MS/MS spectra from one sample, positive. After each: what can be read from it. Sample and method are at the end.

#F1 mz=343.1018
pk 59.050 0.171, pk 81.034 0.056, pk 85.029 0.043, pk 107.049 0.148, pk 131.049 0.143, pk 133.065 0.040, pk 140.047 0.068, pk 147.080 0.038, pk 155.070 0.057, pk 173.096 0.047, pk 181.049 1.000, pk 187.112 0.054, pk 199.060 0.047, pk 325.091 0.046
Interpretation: Ion C15H19O9+, likely [M+H]+ of C15H18O9; structure open. RT = 229 s.
Peak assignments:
59.050 = C3H7O+
81.034 = C5H5O+
85.029 = C4H5O2+
107.049 = C7H7O+
131.049 = C9H7O+
155.070 = C8H11O3+
173.096 = C12H13O+
181.049 = C9H9O4+
187.112 = C13H15O+
199.060 = C9H11O5+
325.091 = C15H17O8+ loss of H2O

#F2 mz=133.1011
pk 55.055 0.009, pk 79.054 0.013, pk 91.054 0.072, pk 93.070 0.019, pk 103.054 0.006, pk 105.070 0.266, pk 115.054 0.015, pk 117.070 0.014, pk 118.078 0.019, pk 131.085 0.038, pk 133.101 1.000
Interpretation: The ion is C10H13+. RT = 225 s.
Peak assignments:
79.054 = C6H7+ loss of C4H6
91.054 = C7H7+ loss of C3H6
93.070 = C7H9+ loss of C3H4
105.070 = C8H9+ loss of C2H4
117.070 = C9H9+ loss of CH4
133.101 = precursor

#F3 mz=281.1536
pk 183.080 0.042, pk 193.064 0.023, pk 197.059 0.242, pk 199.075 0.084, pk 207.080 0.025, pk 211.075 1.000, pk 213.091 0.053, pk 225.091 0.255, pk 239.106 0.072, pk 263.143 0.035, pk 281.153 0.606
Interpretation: The ion is C19H21O2+. RT = 230 s.
Peak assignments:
183.080 = C13H11O+ loss of C6H10O
197.059 = C13H9O2+ loss of C6H12
199.075 = C13H11O2+ loss of C6H10
211.075 = C14H11O2+ loss of C5H10
213.091 = C14H13O2+ loss of C5H8
225.091 = C15H13O2+ loss of C4H8
239.106 = C16H15O2+ loss of C3H6
281.153 = precursor

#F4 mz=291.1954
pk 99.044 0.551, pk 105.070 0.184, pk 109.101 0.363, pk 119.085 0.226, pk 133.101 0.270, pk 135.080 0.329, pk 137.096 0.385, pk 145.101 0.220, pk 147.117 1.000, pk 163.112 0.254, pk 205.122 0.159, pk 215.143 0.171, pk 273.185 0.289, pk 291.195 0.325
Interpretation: Ion C18H27O3+, likely [M+H]+ of C18H26O3; structure open. RT = 225 s.
Peak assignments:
99.044 = C5H7O2+
105.070 = C8H9+
109.101 = C8H13+
119.085 = C9H11+
133.101 = C10H13+
135.080 = C9H11O+
137.096 = C9H13O+
145.101 = C11H13+
147.117 = C11H15+
163.112 = C11H15O+
205.122 = C13H17O2+ loss of C5H10O
215.143 = C15H19O+ loss of C3H8O2
273.185 = C18H25O2+ loss of H2O
291.195 = precursor

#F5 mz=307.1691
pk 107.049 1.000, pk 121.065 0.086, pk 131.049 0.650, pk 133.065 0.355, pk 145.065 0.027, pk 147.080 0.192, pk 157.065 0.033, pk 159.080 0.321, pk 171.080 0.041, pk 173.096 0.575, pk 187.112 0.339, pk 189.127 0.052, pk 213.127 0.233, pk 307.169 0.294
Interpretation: The ion is C21H23O2+. RT = 230 s.
Peak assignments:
107.049 = C7H7O+
121.065 = C8H9O+
131.049 = C9H7O+
133.065 = C9H9O+
147.080 = C10H11O+
159.080 = C11H11O+
171.080 = C12H11O+
173.096 = C12H13O+
187.112 = C13H15O+
189.127 = C13H17O+
213.127 = C15H17O+ loss of C6H6O
307.169 = precursor

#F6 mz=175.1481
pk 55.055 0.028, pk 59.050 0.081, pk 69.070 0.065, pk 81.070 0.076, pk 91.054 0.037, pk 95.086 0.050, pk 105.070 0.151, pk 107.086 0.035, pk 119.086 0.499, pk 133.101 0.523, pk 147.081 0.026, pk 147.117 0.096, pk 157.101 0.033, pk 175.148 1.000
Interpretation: The ion is C13H19+. RT = 227 s.
Candidates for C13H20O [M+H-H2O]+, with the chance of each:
2,5,5-trimethyl-1,3,6,7-tetrahydronaphthalen-2-ol, CC1(O)CC=C2C(=CCCC2(C)C)C1 0.12
CC1=CC2=CC(O)CC(C)(C)C2CC1 (in silico) 0.03
something else 0.85
Peak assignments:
55.055 = C4H7+
69.070 = C5H9+
81.070 = C6H9+ loss of C7H10
91.054 = C7H7+ loss of C6H12
95.086 = C7H11+ loss of C6H8
105.070 = C8H9+ loss of C5H10
107.086 = C8H11+ loss of C5H8
119.086 = C9H11+ loss of C4H8
133.101 = C10H13+ loss of C3H6
147.117 = C11H15+ loss of C2H4
175.148 = precursor

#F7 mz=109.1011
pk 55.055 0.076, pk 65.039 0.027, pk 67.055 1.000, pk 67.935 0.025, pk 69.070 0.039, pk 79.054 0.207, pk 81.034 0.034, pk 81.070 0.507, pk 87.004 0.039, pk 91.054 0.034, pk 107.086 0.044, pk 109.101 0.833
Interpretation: The ion is C8H13+. RT = 227 s.
Peak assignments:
55.055 = C4H7+ loss of C4H6
67.055 = C5H7+ loss of C3H6
79.054 = C6H7+ loss of C2H6
81.070 = C6H9+ loss of C2H4
109.101 = precursor

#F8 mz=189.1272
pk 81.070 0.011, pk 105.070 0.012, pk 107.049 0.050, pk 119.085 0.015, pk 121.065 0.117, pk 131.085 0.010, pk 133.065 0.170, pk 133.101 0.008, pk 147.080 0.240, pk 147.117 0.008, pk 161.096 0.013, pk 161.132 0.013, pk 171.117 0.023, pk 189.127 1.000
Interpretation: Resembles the [M+H-H2O]+ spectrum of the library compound (Cc1ccc2c(c1)C1(C(C)C)CCC2(C)OO1, m/z 215.1430); the precursor differs by -C2H2. (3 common, 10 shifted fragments) Ion formula C13H17O+. The formula is firmer than the structure. RT = 229 s.
Peak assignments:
81.070 = C6H9+
105.070 = C8H9+ loss of C5H8O
119.085 = C9H11+ loss of C4H6O
121.065 = C8H9O+ loss of C5H8
131.085 = C10H11+ loss of C3H6O
133.065 = C9H9O+ loss of C4H8
133.101 = C10H13+ loss of C3H4O
147.080 = C10H11O+ loss of C3H6
147.117 = C11H15+ loss of C2H2O
161.096 = C11H13O+ loss of C2H4
161.132 = C12H17+ loss of CO
171.117 = C13H15+ loss of H2O
189.127 = precursor

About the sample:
Source given for the study: environmental samples
Instrument: Q Exactive
Method: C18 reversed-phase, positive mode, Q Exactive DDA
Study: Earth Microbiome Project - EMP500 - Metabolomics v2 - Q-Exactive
